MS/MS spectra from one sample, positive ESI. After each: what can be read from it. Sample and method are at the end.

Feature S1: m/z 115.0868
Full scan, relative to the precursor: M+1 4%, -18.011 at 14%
56.050 (13, C3H6N+ (loss of C2H5NO)), 57.034 (1), 70.066 (3, C4H8N+ (loss of CH3NO)), 72.081 (1), 74.061 (41, C3H8NO+ (loss of C2H3N)), 74.097 (2), 80.050 (1), 97.076 (23, C5H9N2+ (loss of H2O)), 98.060 (9, C5H8NO+ (loss of NH3)), 115.087 (100, C5H11N2O+ (precursor))
The ion is C5H11N2O+. RT 501 s. Energy setting: 30.

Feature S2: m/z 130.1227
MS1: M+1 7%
56.050 (1, C3H6N+ (loss of C4H10O)), 58.066 (1), 69.070 (3, C5H9+ (loss of C2H7NO)), 84.081 (2, C5H10N+ (loss of C2H6O)), 86.097 (2, C5H12N+ (loss of C2H4O)), 112.112 (22, C7H14N+ (loss of H2O)), 130.123 (100, C7H16NO+ (precursor))
The ion is C7H16NO+. Class: Piperidines. RT 502 s. Energy setting: 30.

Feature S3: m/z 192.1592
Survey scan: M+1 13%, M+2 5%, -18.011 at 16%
55.055 (3), 83.050 (4, C5H7O+), 83.086 (16, C6H11+), 101.060 (100, C5H9O2+ (loss of C4H13NO)), 130.123 (3), 192.159 (26, C9H22NO3+ (precursor))
The ion is C9H22NO3+. RT 504 s. Energy setting: 30.

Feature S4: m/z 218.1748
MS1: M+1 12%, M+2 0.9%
112.112 (1, C7H14N+), 130.123 (1, C7H16NO+ (loss of C4H8O2)), 174.149 (1, C9H20NO2+ (loss of C2H4O)), 218.175 (100, C11H24NO3+ (precursor))
The ion is C11H24NO3+. RT 504 s. Energy setting: 30.

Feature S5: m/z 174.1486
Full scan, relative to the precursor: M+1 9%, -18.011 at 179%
115.075 (1, C6H11O2+ (loss of C3H9N)), 130.123 (1, C7H16NO+ (loss of C2H4O)), 174.149 (100, C9H20NO2+ (precursor))
The ion is C9H20NO2+. RT 506 s. Energy setting: 30.
Ranked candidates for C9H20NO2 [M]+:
Muscarine, CC1OC(C[N+](C)(C)C)CC1O (0.11)
Butyrylcholine, CCCC(=O)OCC[N+](C)(C)C (0.04)
not listed (0.85)

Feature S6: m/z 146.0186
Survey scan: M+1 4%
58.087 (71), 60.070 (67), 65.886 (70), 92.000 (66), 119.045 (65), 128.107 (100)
No annotation. RT 506 s. Energy setting: 30.

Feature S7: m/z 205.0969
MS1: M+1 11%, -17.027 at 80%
132.081 (2, C9H10N+ (loss of C2H3NO2)), 144.081 (7, C10H10N+ (loss of CH3NO2)), 146.060 (45, C9H8NO+ (loss of C2H5NO)), 159.092 (6, C10H11N2+ (loss of CH2O2)), 170.060 (2, C11H8NO+ (loss of H2O + NH3)), 188.070 (100, C11H10NO2+ (loss of NH3))
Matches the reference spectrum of Tryptophan. Formula C11H12N2O2, ion [M+H]+, structure NC(Cc1c[nH]c2ccccc12)C(=O)O. The spectrum does not separate it from O=C(O)CNCc1c[nH]c2ccccc12. RT 512 s. Energy setting: 30.

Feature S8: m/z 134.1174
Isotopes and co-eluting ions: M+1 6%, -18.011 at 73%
86.097 (100, C5H12N+ (loss of CH4O2)), 116.107 (6, C6H14NO+ (loss of H2O)), 117.115 (3), 134.118 (71, C6H16NO2+ (precursor))
The ion is C6H16NO2+. RT 513 s. Energy setting: 30.

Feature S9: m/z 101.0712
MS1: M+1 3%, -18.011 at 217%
56.050 (6, C3H6N+ (loss of CH3NO)), 72.045 (1, C3H6NO+ (loss of CH3N)), 74.061 (1), 83.061 (12, C4H7N2+ (loss of H2O)), 84.045 (20, C4H6NO+ (loss of NH3)), 101.071 (100, C4H9N2O+ (precursor))
The ion is C4H9N2O+. RT 514 s. Energy setting: 30.

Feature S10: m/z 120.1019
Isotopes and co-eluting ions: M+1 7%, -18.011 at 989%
58.066 (40, C3H8N+ (loss of C2H6O2)), 76.076 (3, C3H10NO+ (loss of C2H4O)), 84.081 (2), 91.055 (1), 93.070 (3), 96.012 (2), 102.092 (60, C5H12NO+ (loss of H2O)), 103.055 (11), 120.102 (100, C5H14NO2+ (precursor))
Likely formula C5H13NO2 ([M+H]+, ion C5H14NO2+). Class: Organonitrogen compounds. RT 515 s. Energy setting: 30.
Ranked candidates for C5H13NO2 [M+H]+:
Methyldiethanolamine, CN(CCO)CCO (0.40)
not listed (0.60)

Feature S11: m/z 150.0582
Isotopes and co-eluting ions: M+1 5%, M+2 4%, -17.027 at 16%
56.050 (49, C3H6N+ (loss of C2H6O2S)), 61.011 (21, C2H5S+ (loss of C3H7NO2)), 72.081 (4), 74.024 (2, C2H4NO2+ (loss of C3H8S)), 74.061 (4, C3H8NO+ (loss of C2H4OS)), 87.027 (5, C4H7S+ (loss of CH5NO2)), 90.092 (32), 102.055 (22, C4H8NO2+ (loss of CH4S)), 104.053 (100, C4H10NS+ (loss of CH2O2)), 133.032 (71, C5H9O2S+ (loss of NH3)), 150.058 (17, C5H12NO2S+ (precursor))
[M+H]+ of Methionine (C5H11NO2S); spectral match. C(CSC)C(N)C(=O)O. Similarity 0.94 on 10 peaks. RT 530 s. Energy setting: 30.

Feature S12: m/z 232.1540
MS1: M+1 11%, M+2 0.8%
60.081 (12, C3H10N+), 71.050 (2, C4H7O+), 85.029 (100, C4H5O2+), 144.102 (3, C7H14NO2+ (loss of C4H8O2)), 173.081 (25, C8H13O4+ (loss of C3H9N)), 232.154 (40, C11H22NO4+ (precursor))
C11H22NO4, seen as [M]+: CAR 4:0. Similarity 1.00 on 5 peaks. RT 530 s. Energy setting: 30.

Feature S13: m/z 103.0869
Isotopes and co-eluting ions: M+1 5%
59.061 (4, C2H7N2+ (loss of C2H4O)), 62.061 (58, C2H8NO+ (loss of C2H3N)), 72.081 (1), 73.085 (1), 85.076 (8, C4H9N2+ (loss of H2O)), 86.060 (5, C4H8NO+ (loss of NH3)), 103.087 (100, C4H11N2O+ (precursor))
The ion is C4H11N2O+. Class: Organonitrogen compounds. RT 540 s. Energy setting: 30.

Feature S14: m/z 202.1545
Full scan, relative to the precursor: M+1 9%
144.102 (100, C7H14NO2+ (loss of C2H6N2))
The ion is C9H20N3O2+. RT 542 s. Energy setting: 30.

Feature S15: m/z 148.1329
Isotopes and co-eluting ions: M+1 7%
60.081 (9, C3H10N+ (loss of C4H8O2)), 88.022 (1), 89.060 (2), 148.133 (100, C7H18NO2+ (precursor))
The ion is C7H18NO2+. Class: Organonitrogen compounds. RT 544 s. Energy setting: 30.
Ranked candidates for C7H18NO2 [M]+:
2-(2-hydroxyethoxy)ethyl-trimethylazanium, C[N+](C)(C)CCOCCO (0.14)
CC(O)C(O)C[N+](C)(C)C (in silico) (0.08)
2,4-dihydroxybutyl(trimethyl)azanium, C[N+](C)(C)CC(O)CCO (0.05)
not listed (0.73)

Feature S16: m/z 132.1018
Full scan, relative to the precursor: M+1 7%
58.066 (19, C3H8N+ (loss of C3H6O2)), 59.074 (22), 86.097 (1, C5H12N+ (loss of CH2O2)), 88.076 (1, C4H10NO+ (loss of C2H4O)), 132.102 (100, C6H14NO2+ (precursor))
The ion is C6H14NO2+. RT 546 s. Energy setting: 30.

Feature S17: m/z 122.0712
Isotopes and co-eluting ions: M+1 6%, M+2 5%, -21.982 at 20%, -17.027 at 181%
54.034 (5, C3H4N+ (loss of C3H4N2)), 80.050 (7, C5H6N+ (loss of CH2N2)), 81.045 (79, C4H5N2+ (loss of C2H3N)), 95.061 (2), 122.071 (100, C6H8N3+ (precursor))
The ion is C6H8N3+. RT 548 s. Energy setting: 30.

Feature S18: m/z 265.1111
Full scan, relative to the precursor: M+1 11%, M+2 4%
122.071 (100, C6H8N3+), 144.048 (25, C6H10NOS+)
The ion is C12H17N4OS+. Class: Diazines. RT 551 s. Energy setting: 30.

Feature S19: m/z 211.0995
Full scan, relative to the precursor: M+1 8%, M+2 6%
61.011 (4, C2H5S+), 87.027 (8, C4H7S+), 89.060 (22, C4H9O2+), 105.037 (100, C4H9OS+), 130.086 (2), 134.972 (5), 149.063 (6, C6H13O2S+ (loss of C2H6O2)), 152.983 (4), 175.999 (3), 211.099 (70, C8H19O4S+ (precursor))
Likely formula C8H18O4S ([M+H]+, ion C8H19O4S+). RT 551 s. Energy setting: 30.
Ranked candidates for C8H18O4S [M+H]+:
2-[2-[2-(2-hydroxyethylsulfanyl)ethoxy]ethoxy]ethanol, OCCOCCOCCSCCO (0.39)
[O-]CC[S+](CCO)CCOCCO (in silico) (0.06)
not listed (0.55)

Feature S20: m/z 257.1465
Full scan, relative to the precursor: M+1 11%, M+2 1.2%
140.068 (100, C5H11NNaO2+), 257.147 (2, C10H22N2NaO4+ (precursor))
The ion is C10H22N2NaO4+. Class: Carboxylic acids and derivatives. RT 554 s. Energy setting: 30.

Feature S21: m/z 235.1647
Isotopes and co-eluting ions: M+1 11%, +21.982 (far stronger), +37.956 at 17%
118.086 (100, C5H12NO2+)
The ion is C10H23N2O4+. Class: Carboxylic acids and derivatives. RT 556 s. Energy setting: 30.

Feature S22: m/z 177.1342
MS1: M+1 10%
118.086 (100, C5H12NO2+ (loss of CH5N3)), 119.090 (14)
The ion is C6H17N4O2+. RT 556 s. Energy setting: 30.

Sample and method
Species: Mus musculus
Instrument: Thermo Q Exactive HF-X Orbitrap
Genotype: wild type
Method: HILIC positive mode
Material: Liver
Extract: acetonitrile/methanol/water 4/4/2
Treatment: fed (control)
Project: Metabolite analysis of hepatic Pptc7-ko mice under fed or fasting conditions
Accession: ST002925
